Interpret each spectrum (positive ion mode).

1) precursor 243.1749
(81.0707,528) "C6H9+"|(83.0863,448) "C6H11+"|(95.0862,820) "C7H11+"|(97.1017,454) "C7H13+"|(109.1016,656) "C8H13+"
(119.0858,462) "C9H11+"|(133.1015,513) "C10H13+"|(189.1644,999) "C14H21+ (loss of C3H2O)"|(225.1645,500) "C17H21+ (loss of H2O)"|(243.1747,461) "C17H23O+ (precursor)"
What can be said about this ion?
Composition C17H23O+; not identified further. Eluted at 15.6 min.

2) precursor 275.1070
(54.0442,37)|(105.0340,999) "C7H5O+"|(119.0868,45)|(120.0218,39)|(143.9286,40)
(197.0602,335) "C13H9O2+ (loss of C6H6)"|(275.1081,487) "C19H15O2+ (precursor)"
Identity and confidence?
C19H15O2+; most likely C19H14O2 as [M+H]+. No structure assigned. Eluted at 18.2 min.
Candidates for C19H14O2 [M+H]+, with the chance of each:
- [4-(4-hydroxyphenyl)phenyl]-phenylmethanone, O=C(c1ccccc1)c1ccc(-c2ccc(O)cc2)cc1, p=0.42
- O=C(c1ccccc1)c1ccc(-c2ccccc2)c(O)c1 (in silico), p=0.03
- (4-hydroxy-3-phenylphenyl)-phenylmethanone, O=C(c1ccccc1)c1ccc(O)c(-c2ccccc2)c1, p=0.03
- something else, p=0.52

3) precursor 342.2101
(75.0271,600) "C3H7S+"|(81.0706,337) "C6H9+"|(95.0861,373) "C7H11+"|(107.0859,258) "C8H11+"|(109.1016,260) "C8H13+"
(151.1119,299) "C10H15O+"|(177.1640,658) "C13H21+"|(187.1485,369) "C14H19+"|(205.1590,999) "C14H21O+"|(296.2046,507) "C17H30NOS+ (loss of CH2O2)"
Which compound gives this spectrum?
C18H32NO3S+; most likely C18H31NO3S as [M+H]+. No structure assigned. Eluted at 14.8 min.

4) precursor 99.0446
(53.0395,64) "C4H5+ (loss of CH2O2)"|(55.0552,152) "C4H7+ (loss of CO2)"|(57.0344,136) "C3H5O+ (loss of C2H2O)"|(57.0456,98)|(71.0500,999) "C4H7O+ (loss of CO)"
(79.0549,356)|(81.0343,93) "C5H5O+ (loss of H2O)"|(81.0706,909)|(88.0046,24)|(99.0447,791) "C5H7O2+ (precursor)"
What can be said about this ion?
Composition C5H7O2+; not identified further. Eluted at 15.1 min.
Candidates, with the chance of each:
- Levulinic acid, CC(=O)CCC(=O)O as [M+H-H2O]+, p=0.30
- 2-methylbut-2-enedial, CC(C=O)=CC=O as [M+H]+, p=0.05
- alpha-Angelica lactone, CC1=CCC(=O)O1 as [M+H]+, p=0.03
- something else, p=0.62

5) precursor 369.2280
(81.0707,398) "C6H9+"|(95.0862,492) "C7H11+"|(97.0654,369) "C6H9O+"|(107.0861,999) "C8H11+"|(109.1018,391) "C8H13+"
(121.1016,724) "C9H13+"|(123.0808,618) "C8H11O+"|(137.0966,376) "C9H13O+"|(149.0965,803) "C10H13O+"|(167.1071,619) "C10H15O2+"
What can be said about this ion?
Composition C20H33O6+; not identified further. Eluted at 14.5 min.

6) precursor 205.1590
(57.0345,499) "C3H5O+"|(87.0448,435)|(95.0863,205) "C7H11+"|(107.0861,241) "C8H11+ (loss of C6H10O)"|(121.1016,183) "C9H13+ (loss of C5H8O)"
(147.1171,273) "C11H15+ (loss of C3H6O)"|(149.1328,506) "C11H17+ (loss of C3H4O)"|(177.1639,172) "C13H21+ (loss of CO)"|(187.1485,245) "C14H19+ (loss of H2O)"|(205.1593,999) "C14H21O+ (precursor)"
What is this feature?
Composition C14H21O+; not identified further. Eluted at 14.7 min.

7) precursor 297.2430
(57.0709,424) "C4H9+"|(71.0864,426) "C5H11+"|(81.0343,999)|(81.0707,539) "C6H9+"|(95.0496,429) "C6H7O+"
(95.0862,793) "C7H11+"|(97.0652,310) "C6H9O+"|(97.1018,313) "C7H13+"|(109.1016,550) "C8H13+"|(139.0756,389) "C8H11O2+"
Best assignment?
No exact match. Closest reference: FA 16:1 ([M+H]+ 255.2319), shifted by +42.0106 (+C2H2O). Likely C18H32O3, observed as [M+H]+. Treat the relationship as a lead only. Eluted at 18.1 min.

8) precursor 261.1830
(81.0707,143) "C6H9+"|(93.0707,165) "C7H9+"|(119.0863,191) "C9H11+"|(121.1018,240) "C9H13+"|(145.1017,305)
(163.1122,651) "C11H15O+ (loss of C4H11NaO)"|(181.1227,190) "C11H17O2+ (loss of C4H9Na)"|(244.1334,297)|(246.1119,200)|(261.1835,999) "C15H26NaO2+ (precursor)"
Best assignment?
Composition C15H26NaO2+; not identified further. Another ion of the same compound would help confirm this. Eluted at 16.3 min.

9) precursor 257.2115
(67.0551,224) "C5H7+"|(69.0707,162) "C5H9+"|(81.0706,365) "C6H9+"|(83.0863,219) "C6H11+"|(95.0862,458) "C7H11+"
(97.1016,161) "C7H13+"|(107.0863,184) "C8H11+"|(109.1017,350) "C8H13+"|(121.1016,999) "C9H13+"|(123.1175,179) "C9H15+"
Annotation?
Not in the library, but it fragments like FA 18:1;O2 offset by -58.0419 = -C3H6O. Formula C15H28O3, [M+H]+. The scaffold is a hypothesis. Eluted at 16.3 min.

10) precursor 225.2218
(57.0707,274) "C4H9+"|(69.0708,999) "C5H9+"|(81.0707,247) "C6H9+"|(83.0862,555) "C6H11+"|(95.0863,493) "C7H11+"
(109.1018,444) "C8H13+"|(123.1175,319) "C9H15+"|(137.0963,227)|(161.0962,227)|(161.9704,213)
Which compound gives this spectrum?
Composition C15H29O+; not identified further. Eluted at 17.3 min.

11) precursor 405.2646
(81.0707,150) "C6H9+"|(93.0706,215) "C7H9+"|(95.0862,330) "C7H11+"|(107.0861,142) "C8H11+"|(159.1171,141) "C12H15+"
(323.2383,244)|(341.2486,430) "C23H33O2+ (loss of CH2O2 + H2O)"|(351.2324,358) "C24H31O2+ (loss of 3 H2O)"|(369.2433,181) "C24H33O3+ (loss of 2 H2O)"|(405.2648,999) "C24H37O5+ (precursor)"
Best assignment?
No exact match. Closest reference: 7alpha-hydroxy-3-oxochol-4-en-24-oic Acid, CC(CCC(=O)O)C1CCC2C3C(O)C=C4CC(=O)CCC4(C)C3CCC12C ([M+H]+ 389.2686), shifted by +15.9949 (+O). So [M+H]+ of C24H36O5. The scaffold is a hypothesis. Eluted at 15.6 min.

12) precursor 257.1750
(69.0707,569) "C5H9+"|(81.0706,840) "C6H9+"|(83.0862,459) "C6H11+"|(95.0862,999) "C7H11+"|(97.1017,416) "C7H13+"
(107.0861,559) "C8H11+"|(109.1017,748) "C8H13+"|(121.1016,897) "C9H13+"|(123.0810,439) "C8H11O+"|(123.1173,669) "C9H15+"
What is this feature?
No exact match. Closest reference: Nephrosteranic acid, CCCCCCCCCCCC1OC(=O)C(C)C1C(=O)O ([M+H]+ 299.2217), shifted by -42.0470 (-C3H6). Likely C14H24O4, observed as [M+H]+. The formula is firmer than the structure. Eluted at 14.7 min.

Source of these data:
Source: Mus musculus
Mass spectrometer: Q-Exactive
Study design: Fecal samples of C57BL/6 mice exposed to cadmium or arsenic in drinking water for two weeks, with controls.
Method: nanoLC Q-Exactive positive DDA
Material: feces
Medium: drinking water
Time: 2 weeks exposure
Strain: C57BL/6
Project: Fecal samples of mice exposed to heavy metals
